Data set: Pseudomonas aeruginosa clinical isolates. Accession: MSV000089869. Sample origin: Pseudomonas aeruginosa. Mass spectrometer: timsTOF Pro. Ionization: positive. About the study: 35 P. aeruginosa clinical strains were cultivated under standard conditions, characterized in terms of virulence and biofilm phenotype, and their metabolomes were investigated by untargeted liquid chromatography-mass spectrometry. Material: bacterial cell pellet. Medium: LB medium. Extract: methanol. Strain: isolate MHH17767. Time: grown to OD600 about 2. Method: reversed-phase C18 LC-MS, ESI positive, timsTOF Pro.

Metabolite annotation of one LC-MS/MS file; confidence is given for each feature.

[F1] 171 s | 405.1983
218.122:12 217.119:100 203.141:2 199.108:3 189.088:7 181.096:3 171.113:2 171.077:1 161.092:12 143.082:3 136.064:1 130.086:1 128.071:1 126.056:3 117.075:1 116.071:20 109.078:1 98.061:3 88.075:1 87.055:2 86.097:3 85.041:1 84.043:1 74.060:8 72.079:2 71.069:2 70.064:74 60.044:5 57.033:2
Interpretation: Likely formula C16H28N4O8 ([M+H]+, ion C16H29N4O8+). Likely class: Polypeptides.
Structure candidates for C16H28N4O8 [M+H]+, most likely first: CC(O)C(NC(=O)C1CCCN1C(=O)C(NC(=O)C(N)CO)C(C)O)C(=O)O (in silico) (0.18); not listed (0.82)
Peaks: m/z 217.119 C9H17N2O4+; m/z 189.088 C7H13N2O4+; m/z 161.092 C6H13N2O3+; m/z 116.071 C5H10NO2+; m/z 74.060 C3H8NO+; m/z 70.064 C4H8N+; m/z 60.044 C2H6NO+

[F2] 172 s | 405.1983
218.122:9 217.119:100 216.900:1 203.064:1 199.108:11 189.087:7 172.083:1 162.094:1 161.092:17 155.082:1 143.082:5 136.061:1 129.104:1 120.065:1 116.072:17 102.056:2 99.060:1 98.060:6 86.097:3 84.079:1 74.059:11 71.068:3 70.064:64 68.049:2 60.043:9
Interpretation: Likely formula C16H28N4O8 ([M+H]+, ion C16H29N4O8+). Likely class: Polypeptides.
Structure candidates for C16H28N4O8 [M+H]+, most likely first: CC(O)C(NC(=O)C1CCCN1C(=O)C(NC(=O)C(N)CO)C(C)O)C(=O)O (in silico) (0.18); not listed (0.82)
Peaks: m/z 217.119 C9H17N2O4+; m/z 199.108 C9H15N2O3+; m/z 189.087 C7H13N2O4+; m/z 161.092 C6H13N2O3+; m/z 143.082 C6H11N2O2+; m/z 116.072 C5H10NO2+; m/z 98.060 C5H8NO+; m/z 70.064 C4H8N+

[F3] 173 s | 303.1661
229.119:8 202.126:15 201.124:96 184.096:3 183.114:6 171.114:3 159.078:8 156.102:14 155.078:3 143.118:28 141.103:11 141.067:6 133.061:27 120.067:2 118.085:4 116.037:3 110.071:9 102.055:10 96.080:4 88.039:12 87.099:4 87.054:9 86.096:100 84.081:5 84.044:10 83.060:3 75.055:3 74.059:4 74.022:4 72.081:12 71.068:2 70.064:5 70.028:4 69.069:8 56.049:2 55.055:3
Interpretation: Likely formula C12H22N4O5 ([M+H]+, ion C12H23N4O5+).
Peaks: m/z 229.119 C10H17N2O4+ loss of C2H6N2O; m/z 201.124 C9H17N2O3+; m/z 183.114 C9H15N2O2+; m/z 156.102 C8H14NO2+; m/z 143.118 C7H15N2O+; m/z 141.103 C7H13N2O+; m/z 141.067 C6H9N2O2+; m/z 133.061 C4H9N2O3+; m/z 118.085 C5H12NO2+; m/z 110.071 C5H8N3+; m/z 102.055 C4H8NO2+; m/z 96.080 C6H10N+; m/z 88.039 C3H6NO2+; m/z 86.096 C5H12N+; m/z 84.081 C5H10N+; m/z 84.044 C4H6NO+; m/z 74.059 C3H8NO+; m/z 72.081 C4H10N+; m/z 70.064 C4H8N+; m/z 69.069 C5H9+

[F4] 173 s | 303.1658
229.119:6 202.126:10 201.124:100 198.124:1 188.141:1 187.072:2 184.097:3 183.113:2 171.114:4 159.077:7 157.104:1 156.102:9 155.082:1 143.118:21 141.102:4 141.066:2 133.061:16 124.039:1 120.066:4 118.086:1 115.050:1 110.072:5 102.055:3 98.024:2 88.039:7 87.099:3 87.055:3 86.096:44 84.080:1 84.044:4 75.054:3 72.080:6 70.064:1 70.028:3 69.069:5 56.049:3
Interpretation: Likely formula C12H22N4O5 ([M+H]+, ion C12H23N4O5+). Likely class: Polypeptides.
Peaks: m/z 229.119 C10H17N2O4+ loss of C2H6N2O; m/z 201.124 C9H17N2O3+; m/z 159.077 C6H11N2O3+; m/z 156.102 C8H14NO2+; m/z 143.118 C7H15N2O+; m/z 141.102 C7H13N2O+; m/z 133.061 C4H9N2O3+; m/z 110.072 C5H8N3+; m/z 88.039 C3H6NO2+; m/z 86.096 C5H12N+; m/z 72.080 C4H10N+; m/z 69.069 C5H9+

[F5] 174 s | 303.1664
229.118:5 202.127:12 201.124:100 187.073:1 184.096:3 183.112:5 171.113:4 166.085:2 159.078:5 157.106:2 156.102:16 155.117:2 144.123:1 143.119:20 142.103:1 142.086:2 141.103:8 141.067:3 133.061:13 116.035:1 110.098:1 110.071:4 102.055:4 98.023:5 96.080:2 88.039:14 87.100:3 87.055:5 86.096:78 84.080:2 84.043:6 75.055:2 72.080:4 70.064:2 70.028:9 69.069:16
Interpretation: Likely formula C12H22N4O5 ([M+H]+, ion C12H23N4O5+). Likely class: Polypeptides.
Peaks: m/z 229.118 C10H17N2O4+ loss of C2H6N2O; m/z 201.124 C9H17N2O3+; m/z 183.112 C9H15N2O2+; m/z 156.102 C8H14NO2+; m/z 143.119 C7H15N2O+; m/z 141.103 C7H13N2O+; m/z 133.061 C4H9N2O3+; m/z 102.055 C4H8NO2+; m/z 98.023 C4H4NO2+; m/z 88.039 C3H6NO2+; m/z 87.055 C3H7N2O+; m/z 86.096 C5H12N+; m/z 72.080 C4H10N+; m/z 70.028 C3H4NO+; m/z 69.069 C5H9+

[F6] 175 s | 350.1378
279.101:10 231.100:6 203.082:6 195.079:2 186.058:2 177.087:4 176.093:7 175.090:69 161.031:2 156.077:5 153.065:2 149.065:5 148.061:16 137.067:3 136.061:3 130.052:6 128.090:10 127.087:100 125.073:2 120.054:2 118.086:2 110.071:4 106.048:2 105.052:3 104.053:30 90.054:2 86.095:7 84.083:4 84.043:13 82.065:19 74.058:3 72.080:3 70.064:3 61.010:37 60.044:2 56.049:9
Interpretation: Likely formula C13H23N3O6S ([M+H]+, ion C13H24N3O6S+). Likely class: Polypeptides.
Structure candidates for C13H23N3O6S [M+H]+, most likely first: Ala-Met-Glu, CSCCC(NC(=O)C(C)N)C(=O)NC(CCC(=O)O)C(=O)O (0.44); not listed (0.56)
Peaks: m/z 279.101 C10H19N2O5S+ loss of C3H5NO; m/z 203.082 C11H11N2O2+; m/z 177.087 C6H13N2O4+; m/z 175.090 C7H15N2OS+; m/z 156.077 C6H10N3O2+; m/z 148.061 C5H10NO4+; m/z 127.087 C6H11N2O+; m/z 104.053 C4H10NS+; m/z 82.065 C5H8N+; m/z 61.010 C2H5S+; m/z 56.049 C3H6N+

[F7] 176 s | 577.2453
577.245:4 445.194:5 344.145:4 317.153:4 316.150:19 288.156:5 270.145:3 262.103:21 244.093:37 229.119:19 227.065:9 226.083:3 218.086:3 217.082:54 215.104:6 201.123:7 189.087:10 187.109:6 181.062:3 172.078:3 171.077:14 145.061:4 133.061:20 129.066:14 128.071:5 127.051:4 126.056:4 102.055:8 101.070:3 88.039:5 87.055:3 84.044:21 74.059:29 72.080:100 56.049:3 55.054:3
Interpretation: Likely formula C22H36N6O12 ([M+H]+, ion C22H37N6O12+). Likely class: Carboxylic acids and derivatives.
Structure candidates for C22H36N6O12 [M+H]+, most likely first: CC(C)C(NC(=O)C(CC(=O)O)NC(=O)C(N)C(C)O)C(=O)NC(CCC(=O)O)C(=O)NC(CC(N)=O)C(=O)O (in silico) (0.10); not listed (0.90)
Peaks: m/z 577.245 precursor; m/z 445.194 C18H29N4O9+; m/z 316.150 C13H22N3O6+; m/z 288.156 C12H22N3O5+; m/z 262.103 C9H16N3O6+; m/z 244.093 C9H14N3O5+; m/z 217.082 C8H13N2O5+; m/z 215.104 C10H11N6+; m/z 201.123 C9H17N2O3+; m/z 189.087 C7H13N2O4+; m/z 187.109 C8H15N2O3+; m/z 171.077 C7H11N2O3+; m/z 133.061 C4H9N2O3+; m/z 129.066 C5H9N2O2+; m/z 128.071 C6H10NO2+; m/z 126.056 C6H8NO2+; m/z 102.055 C4H8NO2+; m/z 88.039 C3H6NO2+; m/z 84.044 C4H6NO+; m/z 74.059 C3H8NO+; m/z 72.080 C4H10N+

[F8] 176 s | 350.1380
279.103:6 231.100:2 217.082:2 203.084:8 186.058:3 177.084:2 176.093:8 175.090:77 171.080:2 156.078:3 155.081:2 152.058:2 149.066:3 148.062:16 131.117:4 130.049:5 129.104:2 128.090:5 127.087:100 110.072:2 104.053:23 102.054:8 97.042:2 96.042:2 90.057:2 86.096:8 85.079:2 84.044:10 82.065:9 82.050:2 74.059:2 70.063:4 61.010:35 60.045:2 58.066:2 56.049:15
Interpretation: Likely formula C13H23N3O6S ([M+H]+, ion C13H24N3O6S+). Likely class: Polypeptides.
Structure candidates for C13H23N3O6S [M+H]+, most likely first: Ala-Met-Glu, CSCCC(NC(=O)C(C)N)C(=O)NC(CCC(=O)O)C(=O)O (0.44); not listed (0.56)
Peaks: m/z 279.103 C10H19N2O5S+ loss of C3H5NO; m/z 203.084 C8H15N2O2S+; m/z 175.090 C7H15N2OS+; m/z 148.062 C5H10NO4+; m/z 130.049 C5H8NO3+; m/z 127.087 C6H11N2O+; m/z 104.053 C4H10NS+; m/z 102.054 C4H8NO2+; m/z 86.096 C5H12N+; m/z 84.044 C4H6NO+; m/z 82.065 C5H8N+; m/z 61.010 C2H5S+; m/z 56.049 C3H6N+

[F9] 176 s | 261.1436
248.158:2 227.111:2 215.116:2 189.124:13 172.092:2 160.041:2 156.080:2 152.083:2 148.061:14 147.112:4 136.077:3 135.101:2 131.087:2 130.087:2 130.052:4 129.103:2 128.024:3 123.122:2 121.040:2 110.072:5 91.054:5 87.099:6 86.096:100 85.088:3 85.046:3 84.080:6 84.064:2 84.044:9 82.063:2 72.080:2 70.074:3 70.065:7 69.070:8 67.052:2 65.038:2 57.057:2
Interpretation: Formula C11H20N2O5, ion [M+H]+. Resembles Leu-Glu (CC(C)CC(N)C(=O)NC(CCC(=O)O)C(=O)O) but not peak for peak; possibly an isomer.
Peaks: m/z 148.061 C5H10NO4+; m/z 147.112 C6H15N2O2+; m/z 129.103 C6H13N2O+; m/z 86.096 C5H12N+; m/z 84.080 C5H10N+; m/z 84.044 C4H6NO+; m/z 72.080 C4H10N+; m/z 70.065 C4H8N+; m/z 69.070 C5H9+

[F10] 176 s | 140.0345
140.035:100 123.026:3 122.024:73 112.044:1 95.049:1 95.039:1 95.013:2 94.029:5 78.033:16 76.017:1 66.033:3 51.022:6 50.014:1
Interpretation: [M+H]+ of 6-hydroxynicotinate (C6H5NO3); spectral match. O=C(O)c1ccc(O)nc1.
Peaks: m/z 140.035 precursor; m/z 122.024 C6H4NO2+ loss of H2O; m/z 95.013 C5H3O2+ loss of CH3NO; m/z 94.029 C5H4NO+ loss of CH2O2; m/z 78.033 C5H4N+ loss of CH2O3; m/z 51.022 C4H3+ loss of C2H3NO3

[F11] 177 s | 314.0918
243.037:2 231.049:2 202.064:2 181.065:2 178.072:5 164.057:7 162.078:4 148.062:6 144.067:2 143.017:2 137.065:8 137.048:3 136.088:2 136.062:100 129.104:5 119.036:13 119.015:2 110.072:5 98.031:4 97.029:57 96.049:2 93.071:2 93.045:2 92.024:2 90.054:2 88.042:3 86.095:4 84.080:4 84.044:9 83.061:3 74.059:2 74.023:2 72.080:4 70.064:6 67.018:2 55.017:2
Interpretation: C11H15N5O4S, [M+H]+: 5'-Deoxy-5'-(methylsulfinyl)adenosine or an isomer (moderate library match). CS(=O)CC1OC(n2cnc3c(N)ncnc32)C(O)C1O.
Peaks: m/z 178.072 C7H8N5O+; m/z 164.057 C6H6N5O+; m/z 162.078 C7H8N5+; m/z 148.062 C6H6N5+; m/z 143.017 C6H7O2S+; m/z 136.062 C5H6N5+; m/z 119.036 C5H3N4+; m/z 97.029 C5H5O2+; m/z 70.064 C4H8N+

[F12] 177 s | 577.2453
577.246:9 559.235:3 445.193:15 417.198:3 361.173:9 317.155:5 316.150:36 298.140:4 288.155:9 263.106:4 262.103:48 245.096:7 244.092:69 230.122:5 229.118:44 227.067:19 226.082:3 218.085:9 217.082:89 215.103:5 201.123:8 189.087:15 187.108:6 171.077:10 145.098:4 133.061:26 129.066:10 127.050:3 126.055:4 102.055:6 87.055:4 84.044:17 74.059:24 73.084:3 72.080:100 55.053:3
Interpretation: Likely formula C22H36N6O12 ([M+H]+, ion C22H37N6O12+).
Structure candidates for C22H36N6O12 [M+H]+, most likely first: CC(C)C(NC(=O)C(CC(=O)O)NC(=O)C(N)C(C)O)C(=O)NC(CCC(=O)O)C(=O)NC(CC(N)=O)C(=O)O (in silico) (0.10); not listed (0.90)
Peaks: m/z 577.246 precursor; m/z 445.193 C18H29N4O9+; m/z 361.173 C14H25N4O7+; m/z 316.150 C13H22N3O6+; m/z 288.155 C12H22N3O5+; m/z 262.103 C9H16N3O6+; m/z 244.092 C9H14N3O5+; m/z 229.118 C10H17N2O4+; m/z 217.082 C8H13N2O5+; m/z 215.103 C9H15N2O4+; m/z 201.123 C9H17N2O3+; m/z 189.087 C7H13N2O4+; m/z 187.108 C8H15N2O3+; m/z 171.077 C7H11N2O3+; m/z 133.061 C4H9N2O3+; m/z 129.066 C5H9N2O2+; m/z 102.055 C4H8NO2+; m/z 84.044 C4H6NO+; m/z 74.059 C3H8NO+; m/z 72.080 C4H10N+

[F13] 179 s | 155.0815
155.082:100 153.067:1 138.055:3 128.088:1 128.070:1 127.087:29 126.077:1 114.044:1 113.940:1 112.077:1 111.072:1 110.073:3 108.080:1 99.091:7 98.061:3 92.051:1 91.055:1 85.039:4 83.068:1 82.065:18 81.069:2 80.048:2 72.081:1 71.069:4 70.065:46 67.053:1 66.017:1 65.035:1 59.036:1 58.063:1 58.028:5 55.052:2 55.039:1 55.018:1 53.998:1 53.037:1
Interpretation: The ion is C7H11N2O2+. Likely class: Carboxylic acids and derivatives. Possibly formed in the source.
Peaks: m/z 155.082 precursor; m/z 138.055 C7H8NO2+ loss of NH3; m/z 127.087 C6H11N2O+ loss of CO; m/z 99.091 C5H11N2+ loss of C2O2; m/z 98.061 C5H8NO+ loss of C2H3NO; m/z 85.039 C3H5N2O+ loss of C4H6O; m/z 82.065 C5H8N+ loss of C2H3NO2; m/z 70.065 C4H8N+ loss of C3H3NO2; m/z 58.028 C2H4NO+ loss of C5H7NO

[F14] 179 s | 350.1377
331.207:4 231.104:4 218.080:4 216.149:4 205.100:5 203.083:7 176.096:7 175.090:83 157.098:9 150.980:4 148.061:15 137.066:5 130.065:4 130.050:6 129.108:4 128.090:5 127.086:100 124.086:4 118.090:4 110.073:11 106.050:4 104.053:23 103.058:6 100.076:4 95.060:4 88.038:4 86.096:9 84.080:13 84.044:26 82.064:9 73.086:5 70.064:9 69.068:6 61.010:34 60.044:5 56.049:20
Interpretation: Likely formula C13H23N3O6S ([M+H]+, ion C13H24N3O6S+).
Structure candidates for C13H23N3O6S [M+H]+, most likely first: Ala-Met-Glu, CSCCC(NC(=O)C(C)N)C(=O)NC(CCC(=O)O)C(=O)O (0.44); not listed (0.56)
Peaks: m/z 205.100 C8H17N2O2S+; m/z 175.090 C7H15N2OS+; m/z 148.061 C5H10NO4+; m/z 130.065 C9H8N+; m/z 130.050 C5H8NO3+; m/z 127.086 C6H11N2O+; m/z 124.086 C6H10N3+; m/z 106.050 C3H8NO3+; m/z 104.053 C4H10NS+; m/z 103.058 C5H11S+; m/z 86.096 C5H12N+; m/z 84.080 C5H10N+; m/z 84.044 C4H6NO+; m/z 60.044 C2H6NO+; m/z 56.049 C3H6N+

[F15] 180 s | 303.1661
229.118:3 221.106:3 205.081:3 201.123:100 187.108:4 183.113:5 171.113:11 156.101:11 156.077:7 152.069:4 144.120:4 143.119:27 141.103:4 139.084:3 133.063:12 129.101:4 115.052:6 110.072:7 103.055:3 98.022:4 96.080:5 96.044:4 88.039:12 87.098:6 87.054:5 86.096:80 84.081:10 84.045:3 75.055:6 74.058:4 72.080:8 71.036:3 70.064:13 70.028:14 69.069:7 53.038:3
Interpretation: Likely formula C12H22N4O5 ([M+H]+, ion C12H23N4O5+).
Peaks: m/z 201.123 C9H17N2O3+; m/z 183.113 C9H15N2O2+; m/z 171.113 C8H15N2O2+; m/z 156.101 C8H14NO2+; m/z 156.077 C6H10N3O2+; m/z 143.119 C7H15N2O+; m/z 141.103 C7H13N2O+; m/z 110.072 C5H8N3+; m/z 88.039 C3H6NO2+; m/z 86.096 C5H12N+; m/z 84.081 C5H10N+; m/z 75.055 C2H7N2O+; m/z 70.028 C3H4NO+; m/z 69.069 C5H9+

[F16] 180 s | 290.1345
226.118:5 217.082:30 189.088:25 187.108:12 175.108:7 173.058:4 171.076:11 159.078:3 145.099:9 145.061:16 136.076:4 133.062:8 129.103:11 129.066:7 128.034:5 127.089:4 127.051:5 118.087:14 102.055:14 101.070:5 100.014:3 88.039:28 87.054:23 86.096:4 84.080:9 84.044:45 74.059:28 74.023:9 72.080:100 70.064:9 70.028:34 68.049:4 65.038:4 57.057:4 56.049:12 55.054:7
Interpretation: Likely formula C11H19N3O6 ([M+H]+, ion C11H20N3O6+).
Peaks: m/z 226.118 C10H16N3O3+ loss of CH2O2 + H2O; m/z 217.082 C8H13N2O5+ loss of C3H7NO; m/z 189.088 C7H13N2O4+; m/z 187.108 C8H15N2O3+; m/z 175.108 C7H15N2O3+; m/z 171.076 C7H11N2O3+; m/z 145.061 C5H9N2O3+; m/z 129.103 C6H13N2O+; m/z 129.066 C5H9N2O2+; m/z 128.034 C5H6NO3+; m/z 127.051 C5H7N2O2+; m/z 118.087 C5H12NO2+; m/z 102.055 C4H8NO2+; m/z 88.039 C3H6NO2+; m/z 87.054 C3H7N2O+; m/z 84.080 C5H10N+; m/z 84.044 C4H6NO+; m/z 74.059 C3H8NO+; m/z 72.080 C4H10N+; m/z 70.028 C3H4NO+; m/z 56.049 C3H6N+; m/z 55.054 C4H7+

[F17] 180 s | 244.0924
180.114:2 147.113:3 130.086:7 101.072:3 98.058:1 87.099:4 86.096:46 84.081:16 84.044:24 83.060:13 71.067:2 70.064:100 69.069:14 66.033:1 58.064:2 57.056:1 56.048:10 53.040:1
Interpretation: Ion formula probably C9H14N3O5+. Possibly formed in the source. Possibly an in-source product of F12.
Peaks: m/z 130.086 C6H12NO2+; m/z 86.096 C5H12N+; m/z 84.081 C5H10N+; m/z 84.044 C4H6NO+; m/z 83.060 C4H7N2+; m/z 70.064 C4H8N+

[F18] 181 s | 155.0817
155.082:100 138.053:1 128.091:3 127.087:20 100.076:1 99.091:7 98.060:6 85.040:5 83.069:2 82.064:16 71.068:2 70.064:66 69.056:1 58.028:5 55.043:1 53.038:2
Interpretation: The ion is C7H11N2O2+. Likely class: Carboxylic acids and derivatives. Possibly formed in the source.
Peaks: m/z 155.082 precursor; m/z 127.087 C6H11N2O+ loss of CO; m/z 99.091 C5H11N2+ loss of C2O2; m/z 98.060 C5H8NO+ loss of C2H3NO; m/z 85.040 C3H5N2O+ loss of C4H6O; m/z 82.064 C5H8N+ loss of C2H3NO2; m/z 70.064 C4H8N+ loss of C3H3NO2; m/z 58.028 C2H4NO+ loss of C5H7NO
